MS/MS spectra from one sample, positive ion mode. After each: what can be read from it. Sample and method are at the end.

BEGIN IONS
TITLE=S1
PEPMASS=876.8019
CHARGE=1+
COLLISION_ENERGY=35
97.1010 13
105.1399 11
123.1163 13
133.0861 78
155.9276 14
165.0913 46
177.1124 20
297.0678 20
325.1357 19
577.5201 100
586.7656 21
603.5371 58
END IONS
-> Likely formula C55H102O6 ([M+NH4]+, ion C55H106NO6+). Likely class: Glycerolipids. Retention time: 892 s.

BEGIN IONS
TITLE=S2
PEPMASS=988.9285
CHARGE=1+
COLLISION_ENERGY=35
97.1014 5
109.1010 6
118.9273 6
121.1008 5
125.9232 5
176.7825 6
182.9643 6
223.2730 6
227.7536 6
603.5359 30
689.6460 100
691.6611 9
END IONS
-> Main product ions: 689.6460 C45H85O4+, 603.5359 C39H71O4+. triacylglycerol; TG 60:2; C63H118O6; [M+NH4]+. Retention time: 885 s.

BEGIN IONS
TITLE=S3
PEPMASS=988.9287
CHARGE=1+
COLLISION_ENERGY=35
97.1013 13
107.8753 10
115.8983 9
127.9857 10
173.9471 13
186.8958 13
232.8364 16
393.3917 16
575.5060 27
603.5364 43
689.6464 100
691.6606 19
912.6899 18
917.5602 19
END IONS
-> Fragment formulas: 691.6606 C45H87O4+, 689.6464 C45H85O4+, 603.5364 C39H71O4+, 575.5060 C37H67O4+. [M+NH4]+ of TG 60:2, C63H118O6 (rule-based lipid annotation). Only the total of carbons and double bonds is known. Retention time: 889 s.

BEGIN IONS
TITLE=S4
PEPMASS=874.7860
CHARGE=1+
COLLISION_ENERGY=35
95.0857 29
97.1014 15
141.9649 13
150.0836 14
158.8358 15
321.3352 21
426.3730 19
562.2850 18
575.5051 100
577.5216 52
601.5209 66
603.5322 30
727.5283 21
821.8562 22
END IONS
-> Fragment formulas: 601.5209 C39H69O4+, 575.5051 C37H67O4+. Level 3: TG 52:3 | C55H100O6 | [M+NH4]+. Only the total of carbons and double bonds is known. Retention time: 891 s.

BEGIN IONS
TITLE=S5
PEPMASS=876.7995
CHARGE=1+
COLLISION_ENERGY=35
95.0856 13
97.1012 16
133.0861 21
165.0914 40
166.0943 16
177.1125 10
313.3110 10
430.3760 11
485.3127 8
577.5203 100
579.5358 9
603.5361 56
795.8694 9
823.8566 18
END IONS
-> Peaks explained: 603.5361 C39H71O4+, 577.5203 C37H69O4+, 165.0914 C10H13O2+. Likely formula C55H102O6 ([M+NH4]+, ion C55H106NO6+). Likely class: Glycerolipids. Retention time: 885 s.

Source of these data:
Species: Homo sapiens
Mass spectrometer: Obitrap ID-X Tribrid
This injection: clinical group: deceased body donor; material: tibial bone; time: 219 days post-mortem; decomposition stage: Skeletonised; method: reversed-phase C18, positive ESI, lipidomics
Study: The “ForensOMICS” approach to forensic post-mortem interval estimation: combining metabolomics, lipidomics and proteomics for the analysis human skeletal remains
